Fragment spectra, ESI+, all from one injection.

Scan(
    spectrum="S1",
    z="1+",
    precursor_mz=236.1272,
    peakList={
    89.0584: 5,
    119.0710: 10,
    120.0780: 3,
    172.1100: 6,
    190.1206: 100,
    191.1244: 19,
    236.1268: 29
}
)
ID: C13H18NO3+; most likely C13H17NO3 as [M+H]+. No structure assigned.
Peaks:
m/z 172.1100 C12H14N+ (loss of CH2O2 + H2O)
m/z 190.1206 C12H16NO+ (loss of CH2O2)
m/z 236.1268 C13H18NO3+ (precursor)
Ranked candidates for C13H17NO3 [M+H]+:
CC(=O)C(C)NC(Cc1ccccc1)C(=O)O (in silico), p=0.19
not listed, p=0.81

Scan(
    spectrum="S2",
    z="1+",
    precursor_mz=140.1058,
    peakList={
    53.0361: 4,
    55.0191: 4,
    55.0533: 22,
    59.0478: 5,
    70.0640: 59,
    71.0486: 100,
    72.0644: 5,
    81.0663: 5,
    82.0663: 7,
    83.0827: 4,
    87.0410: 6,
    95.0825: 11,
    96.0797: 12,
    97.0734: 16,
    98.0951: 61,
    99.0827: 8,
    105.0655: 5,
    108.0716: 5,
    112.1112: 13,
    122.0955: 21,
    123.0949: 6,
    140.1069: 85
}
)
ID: The ion is C8H14NO+.
Peaks:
m/z 55.0533 C4H7+ (loss of C4H7NO)
m/z 59.0478 C3H7O+ (loss of C5H7N)
m/z 70.0640 C4H8N+ (loss of C4H6O)
m/z 71.0486 C4H7O+ (loss of C4H7N)
m/z 96.0797 C6H10N+ (loss of C2H4O)
m/z 98.0951 C6H12N+ (loss of C2H2O)
m/z 112.1112 C7H14N+ (loss of CO)
m/z 122.0955 C8H12N+ (loss of H2O)
m/z 140.1069 C8H14NO+ (precursor)
Ranked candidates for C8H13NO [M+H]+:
Tropinone, CN1C2CCC1CC(=O)C2, p=0.07
1-methyl-1,3,5,6,7,8-hexahydropyrrolizin-2-one, CC1C(=O)CN2CCCC12, p=0.05
6-propyl-3,5-dihydro-2H-pyridin-4-one, CCCC1=NCCC(=O)C1, p=0.04
not listed, p=0.84

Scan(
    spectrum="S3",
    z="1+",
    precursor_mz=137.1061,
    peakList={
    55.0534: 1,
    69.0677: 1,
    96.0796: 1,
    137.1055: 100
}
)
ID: The ion is C8H13N2+.
Peaks:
m/z 55.0534 C4H7+ (loss of C4H6N2)
m/z 96.0796 C6H10N+ (loss of C2H3N)
m/z 137.1055 C8H13N2+ (precursor)

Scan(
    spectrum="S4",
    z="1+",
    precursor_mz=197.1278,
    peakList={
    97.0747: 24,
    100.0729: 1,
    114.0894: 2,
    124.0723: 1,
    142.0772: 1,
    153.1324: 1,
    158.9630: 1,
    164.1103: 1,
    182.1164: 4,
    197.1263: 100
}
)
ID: C10H17N2O2+; most likely C10H16N2O2 as [M+H]+. No structure assigned.
Peaks:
m/z 97.0747 C5H9N2+
m/z 114.0894 C6H12NO+ (loss of C4H5NO)
m/z 197.1263 C10H17N2O2+ (precursor)

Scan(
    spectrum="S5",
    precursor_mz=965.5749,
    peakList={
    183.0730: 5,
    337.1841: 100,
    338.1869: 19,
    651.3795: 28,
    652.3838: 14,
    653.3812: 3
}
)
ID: No annotation.

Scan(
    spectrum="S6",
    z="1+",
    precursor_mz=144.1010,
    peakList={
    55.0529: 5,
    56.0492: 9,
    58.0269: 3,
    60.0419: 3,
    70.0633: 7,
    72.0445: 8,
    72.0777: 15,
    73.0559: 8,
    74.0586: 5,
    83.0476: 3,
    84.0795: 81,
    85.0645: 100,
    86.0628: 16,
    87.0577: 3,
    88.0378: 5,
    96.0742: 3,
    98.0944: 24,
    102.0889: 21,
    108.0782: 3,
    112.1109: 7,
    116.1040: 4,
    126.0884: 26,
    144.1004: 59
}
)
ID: The ion is C7H14NO2+.
Peaks:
m/z 55.0529 C4H7+ (loss of C3H7NO2)
m/z 56.0492 C3H6N+ (loss of C4H8O2)
m/z 72.0445 C3H6NO+ (loss of C4H8O)
m/z 74.0586 C3H8NO+ (loss of C4H6O)
m/z 84.0795 C5H10N+ (loss of C2H4O2)
m/z 85.0645 C5H9O+ (loss of C2H5NO)
m/z 88.0378 C3H6NO2+ (loss of C4H8)
m/z 98.0944 C6H12N+ (loss of CH2O2)
m/z 144.1004 C7H14NO2+ (precursor)

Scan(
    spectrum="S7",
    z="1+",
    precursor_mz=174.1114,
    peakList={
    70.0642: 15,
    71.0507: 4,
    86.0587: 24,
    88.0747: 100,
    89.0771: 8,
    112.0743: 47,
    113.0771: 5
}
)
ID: C8H16NO3+; most likely C8H15NO3 as [M+H]+. No structure assigned.
Peaks:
m/z 70.0642 C4H8N+
m/z 86.0587 C4H8NO+ (loss of C4H8O2)
m/z 88.0747 C4H10NO+ (loss of C4H6O2)
m/z 112.0743 C6H10NO+ (loss of C2H6O2)

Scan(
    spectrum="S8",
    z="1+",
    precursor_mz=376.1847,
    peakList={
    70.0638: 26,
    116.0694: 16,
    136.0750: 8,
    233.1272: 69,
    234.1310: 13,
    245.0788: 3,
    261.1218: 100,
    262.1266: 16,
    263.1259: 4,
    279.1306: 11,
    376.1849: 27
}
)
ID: C19H26N3O5+; most likely C19H25N3O5 as [M+H]+. No structure assigned.
Peaks:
m/z 70.0638 C4H8N+
m/z 116.0694 C5H10NO2+
m/z 136.0750 C8H10NO+
m/z 233.1272 C13H17N2O2+
m/z 261.1218 C14H17N2O3+
m/z 279.1306 C14H19N2O4+ (loss of C5H7NO)
m/z 376.1849 C19H26N3O5+ (precursor)
Ranked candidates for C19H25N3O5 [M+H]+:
Pro-Tyr-Pro, O=C(NC(Cc1ccc(O)cc1)C(=O)N1CCCC1C(=O)O)C1CCCN1, p=0.46
Tyr-Pro-Pro, NC(Cc1ccc(O)cc1)C(=O)N1CCCC1C(=O)N1CCCC1C(=O)O, p=0.06
not listed, p=0.48

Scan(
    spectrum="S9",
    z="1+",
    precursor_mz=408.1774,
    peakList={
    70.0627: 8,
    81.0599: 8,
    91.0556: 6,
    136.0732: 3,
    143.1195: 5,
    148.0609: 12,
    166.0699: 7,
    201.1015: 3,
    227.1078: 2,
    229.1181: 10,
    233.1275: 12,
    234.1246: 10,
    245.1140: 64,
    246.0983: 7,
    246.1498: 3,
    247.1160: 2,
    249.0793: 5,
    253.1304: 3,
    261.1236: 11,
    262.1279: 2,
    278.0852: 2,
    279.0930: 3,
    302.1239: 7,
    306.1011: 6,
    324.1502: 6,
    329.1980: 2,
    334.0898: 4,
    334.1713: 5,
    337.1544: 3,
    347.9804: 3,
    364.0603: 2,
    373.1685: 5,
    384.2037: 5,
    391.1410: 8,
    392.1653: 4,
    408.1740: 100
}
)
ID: Level 4: C17H22FN7O4 | [M+H]+.
Peaks:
m/z 166.0699 C6H8N5O+
m/z 201.1015 C9H14FN2O2+
m/z 261.1236 C12H14FN6+
m/z 302.1239 C11H17FN5O4+
m/z 334.0898 C14H13FN5O4+ (loss of C3H10N2)
m/z 408.1740 C17H23FN7O4+ (precursor)

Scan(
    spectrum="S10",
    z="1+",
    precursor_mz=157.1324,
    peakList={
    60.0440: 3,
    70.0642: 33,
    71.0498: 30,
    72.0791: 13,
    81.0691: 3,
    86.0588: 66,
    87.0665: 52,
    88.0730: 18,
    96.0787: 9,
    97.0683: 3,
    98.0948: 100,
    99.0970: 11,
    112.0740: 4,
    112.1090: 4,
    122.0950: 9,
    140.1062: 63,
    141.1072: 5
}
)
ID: C8H17N2O+; most likely C8H16N2O as [M+H]+. No structure assigned.
Peaks:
m/z 70.0642 C4H8N+ (loss of C4H9NO)
m/z 72.0791 C4H10N+ (loss of C4H7NO)
m/z 86.0588 C4H8NO+ (loss of C4H9N)
m/z 96.0787 C6H10N+ (loss of C2H7NO)
m/z 98.0948 C6H12N+ (loss of C2H5NO)
m/z 122.0950 C8H12N+ (loss of H2O + NH3)
m/z 140.1062 C8H14NO+ (loss of NH3)

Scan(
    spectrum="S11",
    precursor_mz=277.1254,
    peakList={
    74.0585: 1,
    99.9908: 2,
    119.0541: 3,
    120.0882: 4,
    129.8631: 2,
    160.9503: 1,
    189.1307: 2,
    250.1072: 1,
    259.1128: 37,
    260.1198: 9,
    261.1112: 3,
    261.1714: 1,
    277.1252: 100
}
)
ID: Unknown.

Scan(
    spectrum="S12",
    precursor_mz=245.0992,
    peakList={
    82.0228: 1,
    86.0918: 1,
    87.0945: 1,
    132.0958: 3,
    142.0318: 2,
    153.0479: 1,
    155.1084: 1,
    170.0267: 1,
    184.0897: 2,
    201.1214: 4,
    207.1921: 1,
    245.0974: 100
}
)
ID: Unassigned.

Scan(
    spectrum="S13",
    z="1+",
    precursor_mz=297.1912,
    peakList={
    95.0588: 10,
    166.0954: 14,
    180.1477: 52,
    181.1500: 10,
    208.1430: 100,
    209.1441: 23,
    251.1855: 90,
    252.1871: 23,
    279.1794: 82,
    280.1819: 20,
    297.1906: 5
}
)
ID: The ion is C14H25N4O3+. Class: Carboxylic acids and derivatives.
Peaks:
m/z 95.0588 C5H7N2+
m/z 166.0954 C8H12N3O+
m/z 180.1477 C10H18N3+
m/z 208.1430 C11H18N3O+ (loss of C3H7NO2)
m/z 251.1855 C13H23N4O+ (loss of CH2O2)
m/z 279.1794 C14H23N4O2+ (loss of H2O)
m/z 297.1906 C14H25N4O3+ (precursor)

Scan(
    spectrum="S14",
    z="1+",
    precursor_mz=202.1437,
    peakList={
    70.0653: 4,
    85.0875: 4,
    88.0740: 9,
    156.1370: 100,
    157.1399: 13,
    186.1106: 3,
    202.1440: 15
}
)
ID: C10H20NO3+; most likely C10H19NO3 as [M+H]+. No structure assigned. Class: Carboxylic acids and derivatives.
Peaks:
m/z 88.0740 C4H10NO+
m/z 156.1370 C9H18NO+ (loss of CH2O2)
m/z 202.1440 C10H20NO3+ (precursor)
Ranked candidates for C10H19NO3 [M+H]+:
CC(=O)C(C)NC(CC(C)C)C(=O)O (in silico), p=0.08
CCC(C)C(NC(C)C(C)=O)C(=O)O (in silico), p=0.07
not listed, p=0.85

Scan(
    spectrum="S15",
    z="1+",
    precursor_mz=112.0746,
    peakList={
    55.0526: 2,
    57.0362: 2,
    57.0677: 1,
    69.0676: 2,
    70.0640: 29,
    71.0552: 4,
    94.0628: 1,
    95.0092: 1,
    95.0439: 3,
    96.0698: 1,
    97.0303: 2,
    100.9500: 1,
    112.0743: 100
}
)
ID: The ion is C6H10NO+. Possibly formed in the source.
Peaks:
m/z 70.0640 C4H8N+ (loss of C2H2O)
m/z 112.0743 C6H10NO+ (precursor)

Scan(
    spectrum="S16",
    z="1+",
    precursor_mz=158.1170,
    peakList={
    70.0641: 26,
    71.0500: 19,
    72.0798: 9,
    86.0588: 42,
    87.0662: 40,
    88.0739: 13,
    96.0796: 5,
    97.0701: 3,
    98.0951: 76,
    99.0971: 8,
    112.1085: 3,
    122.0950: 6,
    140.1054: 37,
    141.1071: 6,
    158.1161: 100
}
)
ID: The ion is C8H16NO2+.
Peaks:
m/z 70.0641 C4H8N+ (loss of C4H8O2)
m/z 72.0798 C4H10N+ (loss of C4H6O2)
m/z 86.0588 C4H8NO+ (loss of C4H8O)
m/z 88.0739 C4H10NO+ (loss of C4H6O)
m/z 96.0796 C6H10N+ (loss of C2H6O2)
m/z 98.0951 C6H12N+ (loss of C2H4O2)
m/z 122.0950 C8H12N+ (loss of 2 H2O)
m/z 140.1054 C8H14NO+ (loss of H2O)
m/z 158.1161 C8H16NO2+ (precursor)

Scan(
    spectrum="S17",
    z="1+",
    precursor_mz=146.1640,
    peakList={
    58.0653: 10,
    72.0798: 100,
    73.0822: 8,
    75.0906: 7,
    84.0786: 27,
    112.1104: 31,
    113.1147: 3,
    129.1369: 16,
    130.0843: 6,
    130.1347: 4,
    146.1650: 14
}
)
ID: spermidine, C7H19N3, [M+H]+, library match (level 2). SMILES NCCCCNCCCN. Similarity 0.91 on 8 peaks.
Peaks:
m/z 58.0653 C3H8N+ (loss of C4H12N2)
m/z 72.0798 C4H10N+ (piece *CCCCN)
m/z 75.0906 C3H11N2+ (loss of C4H9N)
m/z 129.1369 C7H17N2+ (loss of NH3)
m/z 146.1650 C7H20N3+ (precursor)

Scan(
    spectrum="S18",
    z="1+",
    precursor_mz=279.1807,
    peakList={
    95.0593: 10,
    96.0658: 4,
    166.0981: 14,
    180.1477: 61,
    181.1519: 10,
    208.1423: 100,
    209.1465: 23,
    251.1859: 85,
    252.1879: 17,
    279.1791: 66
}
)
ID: The ion is C14H23N4O2+. This ion alone may not settle the call.
Peaks:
m/z 95.0593 C5H7N2+
m/z 166.0981 C10H14O2+•
m/z 180.1477 C10H18N3+ (loss of C4H5NO2)
m/z 208.1423 C11H18N3O+ (loss of C3H5NO)
m/z 279.1791 C14H23N4O2+ (precursor)
